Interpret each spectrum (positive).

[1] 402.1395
# Top (over 50%)
321.097 [C16H17O7+ (loss of CH7NO3)] 339.106 349.092 [C17H17O8+ (loss of 2 H2O + NH3)] 367.103 [C17H19O9+ (loss of H2O + NH3)]
# High (15 to 50%)
85.029 [C4H5O2+] 155.034 [C7H7O4+] 229.086 [C14H13O3+] 231.103 [C14H15O3+] 257.082 [C15H13O4+] 259.098 [C15H15O4+] 261.076 [C14H13O5+] 275.092 [C15H15O5+] 293.100 303.086 [C16H15O6+ (loss of CH9NO4)] 303.123 307.083 [C15H15O7+ (loss of C2H9NO3)] 321.134 331.087 331.116 349.129 367.146 385.107
ID: Ion C17H24NO10+, likely [M+NH4]+ of C17H20O10; structure open. RT = 2.4 min

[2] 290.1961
# Top (over 50%)
138.055 [C7H8NO2+]
# High (15 to 50%)
85.065 [C5H9O+] 126.055 [C6H8NO2+] 144.066 [C6H10NO3+] 207.138 [C13H19O2+ (loss of CH9NO3)] 272.186 [C14H26NO4+ (loss of H2O)]
# Mid (4 to 15%)
84.045 [C4H6NO+] 93.070 [C7H9+] 96.045 [C5H6NO+] 98.061 [C5H8NO+] 99.045 [C5H7O2+] 111.081 [C7H11O+] 119.086 [C9H11+] 127.075 [C7H11O2+] 133.101 [C10H13+] 137.096 [C9H13O+] 161.133 [C12H17+] 168.066 186.076 225.149 [C13H21O3+ (loss of CH7NO2)] 254.175 [C14H24NO3+ (loss of 2 H2O)]
# Low (up to 4%)
81.070
ID: The ion is C14H28NO5+. RT = 2.4 min

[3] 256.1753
# Top (over 50%)
89.060 [C4H9O2+ (*CCOCCO)] 133.086 [C6H13O3+ (*CCOCCOCCO)] 239.149 [C10H23O6+ (loss of NH3)]
# Mid (4 to 15%)
151.097 [C6H15O4+ (*OCCOCCOCCO)] 177.112 [C8H17O4+ (*CCOCCOCCOCCO)]
# Low (up to 4%)
182.117 195.123
ID: C10H22O6, seen as [M+NH4]+; assigned to pentaethylene glycol, OCCOCCOCCOCCOCCO. RT = 2.4 min.
Chance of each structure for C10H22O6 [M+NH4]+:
- pentaethylene glycol, OCCOCCOCCOCCOCCO: 0.91
- none of these: 0.09

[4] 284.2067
# Top (over 50%)
89.060 [C4H9O2+] 133.086 [C6H13O3+] 239.149 [C10H23O6+ (loss of C2H7N)]
# Mid (4 to 15%)
127.039 [C6H7O3+] 127.087 136.076 151.096 [C6H15O4+] 155.082 177.112 178.087 192.102 195.123 [C8H19O5+ (loss of C4H11NO)] 206.081 220.097 224.092 238.106 248.093 266.103 266.140 266.176 267.135
# Low (up to 4%)
97.029
ID: Ion C12H30NO6+, likely [M+NH4]+ of C12H26O6; structure open. Class: Organooxygen compounds. RT = 2.4 min.
Chance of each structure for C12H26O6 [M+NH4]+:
- 3,6,9,12,15-Pentaoxaheptadecan-1-ol, CCOCCOCCOCCOCCOCCO: 0.41
- none of these: 0.59

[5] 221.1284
# Top (over 50%)
221.128 [C12H17N2O2+ (precursor)]
# High (15 to 50%)
203.118 [C12H15N2O+ (loss of H2O)]
# Mid (4 to 15%)
143.034 146.084 [C9H10N2+•] 175.123 [C11H15N2+ (loss of CH2O2)]
# Low (up to 4%)
93.070 [C7H9+] 100.076 [C5H10NO+] 101.024 111.045 [C6H7O2+] 119.034 133.101 [C10H13+ (loss of C2H4N2O2)] 160.099 161.095 163.087 [C9H11N2O+ (loss of C3H6O)] 164.094 [C9H12N2O+•] 175.087 [C10H11N2O+ (loss of C2H6O)] 177.101 185.165 188.094 193.134 [C11H17N2O+ (loss of CO)] 203.045 203.082
ID: The ion is C12H17N2O2+. RT = 2.5 min

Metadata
Source given for the study: environmental samples
MS platform: Q Exactive
Preparation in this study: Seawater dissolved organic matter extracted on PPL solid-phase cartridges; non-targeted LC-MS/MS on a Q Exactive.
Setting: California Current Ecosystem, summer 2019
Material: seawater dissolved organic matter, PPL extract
Extract: PPL solid-phase extraction
Dataset: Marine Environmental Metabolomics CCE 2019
